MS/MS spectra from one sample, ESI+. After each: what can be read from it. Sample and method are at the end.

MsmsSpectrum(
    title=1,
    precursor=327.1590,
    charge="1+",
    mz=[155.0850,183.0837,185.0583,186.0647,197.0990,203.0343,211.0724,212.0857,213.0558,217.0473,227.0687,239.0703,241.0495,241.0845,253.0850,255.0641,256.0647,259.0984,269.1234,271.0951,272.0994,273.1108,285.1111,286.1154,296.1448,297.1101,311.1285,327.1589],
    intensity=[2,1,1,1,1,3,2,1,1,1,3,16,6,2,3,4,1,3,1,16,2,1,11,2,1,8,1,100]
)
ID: C20H23O4+; most likely C20H22O4 as [M+H]+. No structure assigned. RT = 10.3 min.
Possible structures for C20H22O4 [M+H]+ (probability): Dentatin, C=CC(C)(C)c1c2c(c(OC)c3ccc(=O)oc13)C=CC(C)(C)O2, p=0.29 | C=CC(C)(C)c1c(OC)c2c(c3ccc(=O)oc13)OC(C)(C)C=C2, p=0.17 | not listed, p=0.54
Fragment ions: m/z 327.1589 precursor | m/z 311.1285 C19H19O4+ | m/z 285.1111 C17H17O4+ | m/z 273.1108 C16H17O4+ | m/z 271.0951 C16H15O4+ | m/z 255.0641 C15H11O4+ | m/z 253.0850 C16H13O3+ | m/z 241.0845 C15H13O3+ | m/z 241.0495 C14H9O4+ | m/z 239.0703 C15H11O3+ | m/z 203.0343 C11H7O4+ | m/z 155.0850 C12H11+

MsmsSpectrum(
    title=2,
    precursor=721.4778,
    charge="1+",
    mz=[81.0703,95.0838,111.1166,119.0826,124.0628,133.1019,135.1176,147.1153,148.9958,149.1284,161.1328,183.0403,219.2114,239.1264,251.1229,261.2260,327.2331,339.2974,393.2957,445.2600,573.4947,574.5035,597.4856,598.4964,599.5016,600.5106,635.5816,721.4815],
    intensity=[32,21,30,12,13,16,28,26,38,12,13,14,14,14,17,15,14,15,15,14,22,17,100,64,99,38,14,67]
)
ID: Ion formula C39H71NaO8P+; adduct and structure open. Another ion of the same compound would help confirm this. RT = 11.0 min.
Fragment ions: m/z 721.4815 precursor | m/z 599.5016 C37H68NaO4+ | m/z 597.4856 C37H66NaO4+ | m/z 393.2957 C22H42NaO4+ | m/z 327.2331 C22H31O2+ | m/z 219.2114 C16H27+ | m/z 161.1328 C12H17+ | m/z 135.1176 C10H15+ | m/z 133.1019 C10H13+ | m/z 111.1166 C8H15+ | m/z 81.0703 C6H9+

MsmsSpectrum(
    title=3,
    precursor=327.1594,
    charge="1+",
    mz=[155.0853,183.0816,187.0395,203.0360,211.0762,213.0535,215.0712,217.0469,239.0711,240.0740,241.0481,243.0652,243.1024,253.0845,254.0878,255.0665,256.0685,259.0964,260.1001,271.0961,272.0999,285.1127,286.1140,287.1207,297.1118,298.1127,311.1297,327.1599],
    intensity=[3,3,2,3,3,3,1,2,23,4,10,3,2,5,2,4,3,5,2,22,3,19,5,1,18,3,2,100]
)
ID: C20H23O4+; most likely C20H22O4 as [M+H]+. No structure assigned. RT = 11.4 min.
Possible structures for C20H22O4 [M+H]+ (probability): Dentatin, C=CC(C)(C)c1c2c(c(OC)c3ccc(=O)oc13)C=CC(C)(C)O2, p=0.29 | C=CC(C)(C)c1c(OC)c2c(c3ccc(=O)oc13)OC(C)(C)C=C2, p=0.17 | not listed, p=0.54
Fragment ions: m/z 327.1599 precursor | m/z 297.1118 C18H17O4+ | m/z 285.1127 C17H17O4+ | m/z 271.0961 C16H15O4+ | m/z 259.0964 C15H15O4+ | m/z 253.0845 C16H13O3+ | m/z 243.1024 C15H15O3+ | m/z 243.0652 C14H11O4+ | m/z 241.0481 C14H9O4+ | m/z 239.0711 C15H11O3+ | m/z 215.0712 C13H11O3+ | m/z 213.0535 C13H9O3+ | m/z 211.0762 C14H11O2+ | m/z 187.0395 C11H7O3+ | m/z 155.0853 C12H11+

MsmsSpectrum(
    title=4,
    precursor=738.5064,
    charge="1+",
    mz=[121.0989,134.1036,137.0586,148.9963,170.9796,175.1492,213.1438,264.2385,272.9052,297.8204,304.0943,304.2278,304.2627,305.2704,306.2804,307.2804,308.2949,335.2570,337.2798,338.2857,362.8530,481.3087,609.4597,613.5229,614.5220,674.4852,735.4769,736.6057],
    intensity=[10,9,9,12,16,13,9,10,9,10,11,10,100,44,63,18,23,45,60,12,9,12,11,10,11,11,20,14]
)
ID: Ion formula C41H73NO8P+; adduct and structure open. RT = 11.2 min.
Fragment ions: m/z 481.3087 C27H46O5P+ | m/z 335.2570 C21H35O3+ | m/z 308.2949 C20H38NO+ | m/z 306.2804 C20H36NO+ | m/z 305.2704 C20H35NO+• | m/z 304.2627 C20H34NO+ | m/z 304.2278 C19H30NO2+ | m/z 304.0943 C12H19NO6P+

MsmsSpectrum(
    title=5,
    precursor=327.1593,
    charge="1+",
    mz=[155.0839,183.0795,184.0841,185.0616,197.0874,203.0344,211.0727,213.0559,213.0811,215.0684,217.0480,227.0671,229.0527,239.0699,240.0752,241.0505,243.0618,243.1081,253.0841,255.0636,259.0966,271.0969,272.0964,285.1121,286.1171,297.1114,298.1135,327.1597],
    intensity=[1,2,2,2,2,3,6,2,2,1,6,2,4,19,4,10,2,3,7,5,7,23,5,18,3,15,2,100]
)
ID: C20H23O4+; most likely C20H22O4 as [M+H]+. No structure assigned. RT = 10.2 min.
Possible structures for C20H22O4 [M+H]+ (probability): Dentatin, C=CC(C)(C)c1c2c(c(OC)c3ccc(=O)oc13)C=CC(C)(C)O2, p=0.29 | C=CC(C)(C)c1c(OC)c2c(c3ccc(=O)oc13)OC(C)(C)C=C2, p=0.17 | not listed, p=0.54
Fragment ions: m/z 327.1597 precursor | m/z 297.1114 C18H17O4+ | m/z 285.1121 C17H17O4+ | m/z 271.0969 C16H15O4+ | m/z 259.0966 C15H15O4+ | m/z 255.0636 C15H11O4+ | m/z 241.0505 C14H9O4+ | m/z 239.0699 C15H11O3+ | m/z 203.0344 C11H7O4+ | m/z 183.0795 C13H11O+

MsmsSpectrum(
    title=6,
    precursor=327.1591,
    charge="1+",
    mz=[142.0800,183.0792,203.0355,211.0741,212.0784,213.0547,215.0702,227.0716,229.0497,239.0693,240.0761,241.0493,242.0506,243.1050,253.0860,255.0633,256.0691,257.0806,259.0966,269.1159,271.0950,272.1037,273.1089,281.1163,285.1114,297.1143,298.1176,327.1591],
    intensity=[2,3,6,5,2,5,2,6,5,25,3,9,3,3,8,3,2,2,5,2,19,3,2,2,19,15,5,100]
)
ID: C20H23O4+; most likely C20H22O4 as [M+H]+. No structure assigned. RT = 9.7 min.
Possible structures for C20H22O4 [M+H]+ (probability): Dentatin, C=CC(C)(C)c1c2c(c(OC)c3ccc(=O)oc13)C=CC(C)(C)O2, p=0.29 | C=CC(C)(C)c1c(OC)c2c(c3ccc(=O)oc13)OC(C)(C)C=C2, p=0.17 | not listed, p=0.54
Fragment ions: m/z 327.1591 precursor | m/z 285.1114 C17H17O4+ | m/z 281.1163 C18H17O3+ | m/z 272.1037 C16H16O4+• | m/z 271.0950 C16H15O4+ | m/z 269.1159 C17H17O3+ | m/z 259.0966 C15H15O4+ | m/z 257.0806 C15H13O4+ | m/z 253.0860 C16H13O3+ | m/z 241.0493 C14H9O4+ | m/z 239.0693 C15H11O3+ | m/z 229.0497 C13H9O4+ | m/z 215.0702 C13H11O3+ | m/z 213.0547 C13H9O3+ | m/z 211.0741 C14H11O2+

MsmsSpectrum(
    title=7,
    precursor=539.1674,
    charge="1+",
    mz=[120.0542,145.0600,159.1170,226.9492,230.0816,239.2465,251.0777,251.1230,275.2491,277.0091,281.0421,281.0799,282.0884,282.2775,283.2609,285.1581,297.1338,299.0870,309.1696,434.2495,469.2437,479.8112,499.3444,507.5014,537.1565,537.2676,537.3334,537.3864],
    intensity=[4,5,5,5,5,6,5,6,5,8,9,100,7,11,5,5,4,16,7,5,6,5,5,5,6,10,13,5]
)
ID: Ion formula C30H28NaO8+; adduct and structure open. RT = 10.9 min.
Fragment ions: m/z 297.1338 C15H21O6+ | m/z 281.0799 C17H13O4+ | m/z 281.0421 C14H10NaO5+ | m/z 159.1170 C12H15+

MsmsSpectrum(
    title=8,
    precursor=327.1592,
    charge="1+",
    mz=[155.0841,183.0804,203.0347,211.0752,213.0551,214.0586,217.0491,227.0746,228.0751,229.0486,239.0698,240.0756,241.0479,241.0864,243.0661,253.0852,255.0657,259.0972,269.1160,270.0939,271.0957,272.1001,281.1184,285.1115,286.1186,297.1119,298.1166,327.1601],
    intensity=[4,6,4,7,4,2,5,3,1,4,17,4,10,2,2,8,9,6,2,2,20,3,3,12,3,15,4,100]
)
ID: C20H23O4+; most likely C20H22O4 as [M+H]+. No structure assigned. RT = 10.8 min.
Possible structures for C20H22O4 [M+H]+ (probability): Dentatin, C=CC(C)(C)c1c2c(c(OC)c3ccc(=O)oc13)C=CC(C)(C)O2, p=0.29 | C=CC(C)(C)c1c(OC)c2c(c3ccc(=O)oc13)OC(C)(C)C=C2, p=0.17 | not listed, p=0.54
Fragment ions: m/z 327.1601 precursor | m/z 297.1119 C18H17O4+ | m/z 286.1186 C17H18O4+• | m/z 285.1115 C17H17O4+ | m/z 281.1184 C18H17O3+ | m/z 271.0957 C16H15O4+ | m/z 269.1160 C17H17O3+ | m/z 259.0972 C15H15O4+ | m/z 255.0657 C15H11O4+ | m/z 253.0852 C16H13O3+ | m/z 243.0661 C14H11O4+ | m/z 241.0864 C15H13O3+ | m/z 239.0698 C15H11O3+ | m/z 229.0486 C13H9O4+ | m/z 217.0491 C12H9O4+ | m/z 213.0551 C13H9O3+ | m/z 211.0752 C14H11O2+ | m/z 203.0347 C11H7O4+ | m/z 183.0804 C13H11O+

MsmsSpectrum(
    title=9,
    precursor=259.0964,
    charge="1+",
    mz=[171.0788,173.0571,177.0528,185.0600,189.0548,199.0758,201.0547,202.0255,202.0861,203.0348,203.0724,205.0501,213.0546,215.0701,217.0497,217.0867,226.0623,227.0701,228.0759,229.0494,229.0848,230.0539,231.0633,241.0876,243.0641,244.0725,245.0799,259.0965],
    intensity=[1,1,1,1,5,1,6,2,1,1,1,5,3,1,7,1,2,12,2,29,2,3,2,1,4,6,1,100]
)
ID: Ion formula C15H15O4+; adduct and structure open. RT = 10.3 min.
Fragment ions: m/z 259.0965 precursor | m/z 244.0725 C14H12O4+• | m/z 243.0641 C14H11O4+ | m/z 229.0848 C14H13O3+ | m/z 229.0494 C13H9O4+ | m/z 227.0701 C14H11O3+ | m/z 217.0867 C13H13O3+ | m/z 217.0497 C12H9O4+ | m/z 215.0701 C13H11O3+ | m/z 213.0546 C13H9O3+ | m/z 205.0501 C11H9O4+ | m/z 203.0348 C11H7O4+ | m/z 201.0547 C12H9O3+ | m/z 199.0758 C13H11O2+ | m/z 189.0548 C11H9O3+

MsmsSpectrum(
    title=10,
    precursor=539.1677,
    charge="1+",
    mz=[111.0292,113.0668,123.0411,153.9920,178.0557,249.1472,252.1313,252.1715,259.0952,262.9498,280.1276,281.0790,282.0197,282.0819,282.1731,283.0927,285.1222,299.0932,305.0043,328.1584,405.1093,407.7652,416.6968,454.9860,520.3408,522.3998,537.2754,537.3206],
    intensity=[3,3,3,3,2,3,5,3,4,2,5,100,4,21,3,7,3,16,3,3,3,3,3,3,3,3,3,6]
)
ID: Ion formula C30H28NaO8+; adduct and structure open. RT = 9.8 min.
Fragment ions: m/z 283.0927 C15H16NaO4+ | m/z 281.0790 C15H14NaO4+

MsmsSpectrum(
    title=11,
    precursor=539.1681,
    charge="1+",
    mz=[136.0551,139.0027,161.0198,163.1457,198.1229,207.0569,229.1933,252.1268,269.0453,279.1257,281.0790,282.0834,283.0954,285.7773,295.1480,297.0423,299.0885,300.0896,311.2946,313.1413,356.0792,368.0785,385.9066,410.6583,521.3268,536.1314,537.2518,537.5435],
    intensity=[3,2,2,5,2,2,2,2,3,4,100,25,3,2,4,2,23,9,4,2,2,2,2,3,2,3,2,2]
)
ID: Ion formula C30H28NaO8+; adduct and structure open. RT = 9.8 min.
Fragment ions: m/z 299.0885 C15H16NaO5+ | m/z 295.1480 C23H19+ | m/z 281.0790 C15H14NaO4+

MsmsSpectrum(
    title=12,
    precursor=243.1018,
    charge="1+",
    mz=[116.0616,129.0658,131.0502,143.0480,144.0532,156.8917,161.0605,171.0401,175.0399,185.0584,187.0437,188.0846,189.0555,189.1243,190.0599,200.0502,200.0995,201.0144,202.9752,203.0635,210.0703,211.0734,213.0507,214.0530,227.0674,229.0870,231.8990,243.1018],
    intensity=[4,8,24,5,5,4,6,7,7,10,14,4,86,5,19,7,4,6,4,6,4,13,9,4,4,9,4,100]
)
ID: Ion formula C15H15O3+; adduct and structure open. Class: Coumarins and derivatives. RT = 10.8 min.
Fragment ions: m/z 243.1018 precursor | m/z 229.0870 C14H13O3+ | m/z 189.0555 C11H9O3+ | m/z 161.0605 C10H9O2+

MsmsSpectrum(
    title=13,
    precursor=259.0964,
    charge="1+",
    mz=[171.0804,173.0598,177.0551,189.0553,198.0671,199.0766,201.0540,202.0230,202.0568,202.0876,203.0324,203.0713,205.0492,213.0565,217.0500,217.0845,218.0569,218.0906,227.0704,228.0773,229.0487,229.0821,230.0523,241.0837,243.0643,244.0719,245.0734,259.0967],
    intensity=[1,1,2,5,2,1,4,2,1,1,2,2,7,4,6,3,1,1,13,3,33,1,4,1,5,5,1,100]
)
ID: Ion formula C15H15O4+; adduct and structure open. Class: Coumarins and derivatives. RT = 11.4 min.
Fragment ions: m/z 259.0967 precursor | m/z 244.0719 C14H12O4+• | m/z 243.0643 C14H11O4+ | m/z 229.0487 C13H9O4+ | m/z 227.0704 C14H11O3+ | m/z 217.0500 C12H9O4+ | m/z 205.0492 C11H9O4+ | m/z 201.0540 C12H9O3+ | m/z 189.0553 C11H9O3+ | m/z 177.0551 C10H9O3+ | m/z 173.0598 C11H9O2+ | m/z 171.0804 C12H11O+

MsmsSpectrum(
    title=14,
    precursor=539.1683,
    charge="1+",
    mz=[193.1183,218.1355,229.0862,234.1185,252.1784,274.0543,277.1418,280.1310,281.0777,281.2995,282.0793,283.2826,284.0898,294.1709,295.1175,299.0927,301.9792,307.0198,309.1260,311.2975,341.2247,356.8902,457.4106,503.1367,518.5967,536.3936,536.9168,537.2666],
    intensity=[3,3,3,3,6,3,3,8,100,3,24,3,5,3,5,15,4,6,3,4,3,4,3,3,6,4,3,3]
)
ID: Ion formula C30H28NaO8+; adduct and structure open. RT = 9.8 min.
Fragment ions: m/z 307.0198 C15H8NaO6+ | m/z 299.0927 C17H15O5+ | m/z 295.1175 C15H19O6+ | m/z 281.0777 C15H14NaO4+

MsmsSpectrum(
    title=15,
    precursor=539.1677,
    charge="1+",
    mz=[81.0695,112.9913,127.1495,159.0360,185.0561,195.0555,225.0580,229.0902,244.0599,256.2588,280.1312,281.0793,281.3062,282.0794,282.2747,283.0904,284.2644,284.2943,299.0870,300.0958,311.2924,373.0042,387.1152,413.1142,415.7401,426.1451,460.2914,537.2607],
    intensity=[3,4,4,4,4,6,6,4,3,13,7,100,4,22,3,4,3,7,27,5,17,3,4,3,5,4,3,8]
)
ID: Ion formula C30H28NaO8+; adduct and structure open. RT = 10.3 min

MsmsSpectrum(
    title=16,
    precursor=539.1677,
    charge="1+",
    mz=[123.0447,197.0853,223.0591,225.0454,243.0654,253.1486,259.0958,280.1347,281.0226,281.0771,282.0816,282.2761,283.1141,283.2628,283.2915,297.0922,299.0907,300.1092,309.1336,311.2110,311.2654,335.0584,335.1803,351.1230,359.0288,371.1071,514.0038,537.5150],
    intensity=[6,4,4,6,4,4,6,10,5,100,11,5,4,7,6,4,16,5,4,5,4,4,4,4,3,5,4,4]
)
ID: Ion formula C30H28NaO8+; adduct and structure open. RT = 10.4 min.
Fragment ions: m/z 371.1071 C27H15O2+ | m/z 299.0907 C17H15O5+ | m/z 281.0771 C15H14NaO4+ | m/z 259.0958 C15H15O4+ | m/z 123.0447 C7H7O2+

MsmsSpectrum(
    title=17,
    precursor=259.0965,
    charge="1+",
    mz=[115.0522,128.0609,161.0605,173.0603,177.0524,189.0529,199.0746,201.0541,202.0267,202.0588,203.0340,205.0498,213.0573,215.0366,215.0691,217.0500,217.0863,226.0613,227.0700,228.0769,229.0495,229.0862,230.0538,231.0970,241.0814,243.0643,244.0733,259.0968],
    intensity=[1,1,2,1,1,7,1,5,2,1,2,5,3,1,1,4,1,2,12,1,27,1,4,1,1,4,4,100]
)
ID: Ion formula C15H15O4+; adduct and structure open. Class: Coumarins and derivatives. RT = 10.2 min.
Fragment ions: m/z 259.0968 precursor | m/z 244.0733 C14H12O4+• | m/z 243.0643 C14H11O4+ | m/z 229.0495 C13H9O4+ | m/z 227.0700 C14H11O3+ | m/z 217.0863 C13H13O3+ | m/z 217.0500 C12H9O4+ | m/z 215.0691 C13H11O3+ | m/z 205.0498 C11H9O4+ | m/z 203.0340 C11H7O4+ | m/z 201.0541 C12H9O3+ | m/z 173.0603 C11H9O2+ | m/z 161.0605 C10H9O2+

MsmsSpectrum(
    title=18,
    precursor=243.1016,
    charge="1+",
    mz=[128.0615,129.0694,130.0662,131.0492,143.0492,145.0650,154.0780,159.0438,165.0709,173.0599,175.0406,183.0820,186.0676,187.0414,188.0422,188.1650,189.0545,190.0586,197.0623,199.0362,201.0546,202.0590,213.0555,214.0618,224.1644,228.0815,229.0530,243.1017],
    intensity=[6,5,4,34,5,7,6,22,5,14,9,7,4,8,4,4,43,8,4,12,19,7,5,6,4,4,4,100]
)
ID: Ion formula C15H15O3+; adduct and structure open. RT = 10.4 min.
Fragment ions: m/z 243.1017 precursor | m/z 214.0618 C13H10O3+• | m/z 213.0555 C13H9O3+ | m/z 201.0546 C12H9O3+ | m/z 189.0545 C11H9O3+ | m/z 173.0599 C11H9O2+ | m/z 159.0438 C10H7O2+ | m/z 154.0780 C12H10+• | m/z 145.0650 C10H9O+ | m/z 143.0492 C10H7O+ | m/z 131.0492 C9H7O+ | m/z 129.0694 C10H9+ | m/z 128.0615 C10H8+•

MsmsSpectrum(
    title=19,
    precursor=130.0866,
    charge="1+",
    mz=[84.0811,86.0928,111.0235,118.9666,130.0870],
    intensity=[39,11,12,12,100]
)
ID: C6H12NO2+; most likely C6H11NO2 as [M+H]+. No structure assigned. RT = 10.2 min.
Fragment ions: m/z 130.0870 precursor | m/z 84.0811 C5H10N+

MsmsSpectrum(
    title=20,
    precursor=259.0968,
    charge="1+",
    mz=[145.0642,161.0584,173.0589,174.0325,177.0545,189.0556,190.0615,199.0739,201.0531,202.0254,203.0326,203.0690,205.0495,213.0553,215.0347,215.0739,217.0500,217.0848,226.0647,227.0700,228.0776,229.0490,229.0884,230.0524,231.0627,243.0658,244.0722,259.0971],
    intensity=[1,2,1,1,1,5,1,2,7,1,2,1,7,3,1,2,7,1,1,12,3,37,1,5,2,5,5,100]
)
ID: Ion formula C15H15O4+; adduct and structure open. RT = 10.8 min.
Fragment ions: m/z 259.0971 precursor | m/z 244.0722 C14H12O4+• | m/z 243.0658 C14H11O4+ | m/z 229.0490 C13H9O4+ | m/z 227.0700 C14H11O3+ | m/z 217.0848 C13H13O3+ | m/z 217.0500 C12H9O4+ | m/z 213.0553 C13H9O3+ | m/z 205.0495 C11H9O4+

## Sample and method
Instrument: maXis 4G
Sample metadata: method: maXis 4G LC-MS; run type: blank
Title: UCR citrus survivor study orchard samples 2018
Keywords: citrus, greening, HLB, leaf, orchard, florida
